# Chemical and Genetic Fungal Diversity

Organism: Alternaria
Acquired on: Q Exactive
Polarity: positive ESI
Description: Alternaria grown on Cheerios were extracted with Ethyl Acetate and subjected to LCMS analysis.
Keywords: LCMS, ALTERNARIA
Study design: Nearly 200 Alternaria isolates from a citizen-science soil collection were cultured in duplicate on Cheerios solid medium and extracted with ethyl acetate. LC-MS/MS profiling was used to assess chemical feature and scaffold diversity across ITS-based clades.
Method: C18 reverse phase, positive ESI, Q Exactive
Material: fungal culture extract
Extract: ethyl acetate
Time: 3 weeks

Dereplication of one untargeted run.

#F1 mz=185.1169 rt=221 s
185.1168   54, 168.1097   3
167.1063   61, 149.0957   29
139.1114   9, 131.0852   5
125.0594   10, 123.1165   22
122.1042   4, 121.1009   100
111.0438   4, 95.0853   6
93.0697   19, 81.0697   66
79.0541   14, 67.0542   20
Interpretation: Ion formula C10H17O3+; adduct and structure open.
Assigned peaks: 67.0542 C5H7+ | 79.0541 C6H7+ | 81.0697 C6H9+ | 93.0697 C7H9+ (C3H8O3 lost) | 95.0853 C7H11+ (C3H6O3 lost) | 123.1165 C9H15+ (CH2O3 lost) | 125.0594 C7H9O2+ (C3H8O lost) | 131.0852 C10H11+ (3 H2O lost) | 139.1114 C9H15O+ (CH2O2 lost) | 149.0957 C10H13O+ (2 H2O lost) | 167.1063 C10H15O2+ (H2O lost) | 185.1168 C10H17O3+ (precursor)

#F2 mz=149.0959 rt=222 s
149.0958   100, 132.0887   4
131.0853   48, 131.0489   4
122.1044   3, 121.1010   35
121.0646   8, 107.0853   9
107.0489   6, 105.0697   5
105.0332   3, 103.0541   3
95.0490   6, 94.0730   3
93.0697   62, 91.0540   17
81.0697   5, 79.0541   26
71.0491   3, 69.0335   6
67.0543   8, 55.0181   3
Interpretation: Ion formula C10H13O+; adduct and structure open.
Assigned peaks: 55.0181 C3H3O+ (C7H10 lost) | 67.0543 C5H7+ (C5H6O lost) | 69.0335 C4H5O+ (C6H8 lost) | 71.0491 C4H7O+ (C6H6 lost) | 79.0541 C6H7+ (C4H6O lost) | 81.0697 C6H9+ (C4H4O lost) | 91.0540 C7H7+ (C3H6O lost) | 93.0697 C7H9+ (C3H4O lost) | 95.0490 C6H7O+ (C4H6 lost) | 103.0541 C8H7+ (C2H6O lost) | 105.0332 C7H5O+ (C3H8 lost) | 105.0697 C8H9+ (C2H4O lost) | 107.0489 C7H7O+ (C3H6 lost) | 107.0853 C8H11+ (C2H2O lost) | 121.0646 C8H9O+ (C2H4 lost) | 131.0853 C10H11+ (H2O lost) | 149.0958 C10H13O+ (precursor)

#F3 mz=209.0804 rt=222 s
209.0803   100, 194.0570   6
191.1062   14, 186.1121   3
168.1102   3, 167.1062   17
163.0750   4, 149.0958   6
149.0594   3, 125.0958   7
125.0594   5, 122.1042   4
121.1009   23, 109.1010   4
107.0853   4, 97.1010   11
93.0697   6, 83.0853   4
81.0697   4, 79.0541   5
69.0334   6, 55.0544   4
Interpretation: Likely formula C11H12O4 ([M+H]+, ion C11H13O4+).
Assigned peaks: 55.0544 C4H7+ | 69.0334 C4H5O+ | 79.0541 C6H7+ | 81.0697 C6H9+ | 93.0697 C7H9+ | 107.0853 C8H11+ | 109.1010 C8H13+ (C3O4 lost) | 125.0594 C7H9O2+ (C4H4O2 lost) | 125.0958 C8H13O+ (C3O3 lost) | 149.0594 C9H9O2+ (C2H4O2 lost) | 163.0750 C10H11O2+ (CH2O2 lost) | 194.0570 C10H10O4+• | 209.0803 C11H13O4+ (precursor)

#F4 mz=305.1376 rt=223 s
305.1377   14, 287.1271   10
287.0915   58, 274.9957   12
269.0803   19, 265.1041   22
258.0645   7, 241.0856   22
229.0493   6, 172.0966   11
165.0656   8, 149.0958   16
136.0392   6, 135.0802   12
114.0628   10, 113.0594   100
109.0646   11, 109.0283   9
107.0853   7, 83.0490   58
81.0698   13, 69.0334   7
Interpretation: Ion formula C17H21O5+; adduct and structure open.
Assigned peaks: 69.0334 C4H5O+ | 81.0698 C6H9+ | 83.0490 C5H7O+ | 107.0853 C8H11+ | 109.0283 C6H5O2+ | 109.0646 C7H9O+ | 113.0594 C6H9O2+ | 135.0802 C9H11O+ | 149.0958 C10H13O+ | 241.0856 C15H13O3+ (C2H8O2 lost) | 287.1271 C17H19O4+ (H2O lost) | 305.1377 C17H21O5+ (precursor)

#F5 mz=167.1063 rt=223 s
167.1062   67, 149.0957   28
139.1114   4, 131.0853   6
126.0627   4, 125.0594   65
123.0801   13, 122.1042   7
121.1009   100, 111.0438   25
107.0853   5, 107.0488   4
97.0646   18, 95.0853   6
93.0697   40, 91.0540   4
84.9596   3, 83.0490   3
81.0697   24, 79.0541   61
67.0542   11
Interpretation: Ion formula C10H15O2+; adduct and structure open.
Assigned peaks: 67.0542 C5H7+ | 79.0541 C6H7+ (C4H8O2 lost) | 81.0697 C6H9+ (C4H6O2 lost) | 93.0697 C7H9+ (C3H6O2 lost) | 95.0853 C7H11+ (C3H4O2 lost) | 97.0646 C6H9O+ (C4H6O lost) | 107.0488 C7H7O+ (C3H8O lost) | 107.0853 C8H11+ (C2H4O2 lost) | 111.0438 C6H7O2+ (C4H8 lost) | 123.0801 C8H11O+ (C2H4O lost) | 125.0594 C7H9O2+ (C3H6 lost) | 131.0853 C10H11+ (2 H2O lost) | 149.0957 C10H13O+ (H2O lost) | 167.1062 C10H15O2+ (precursor)
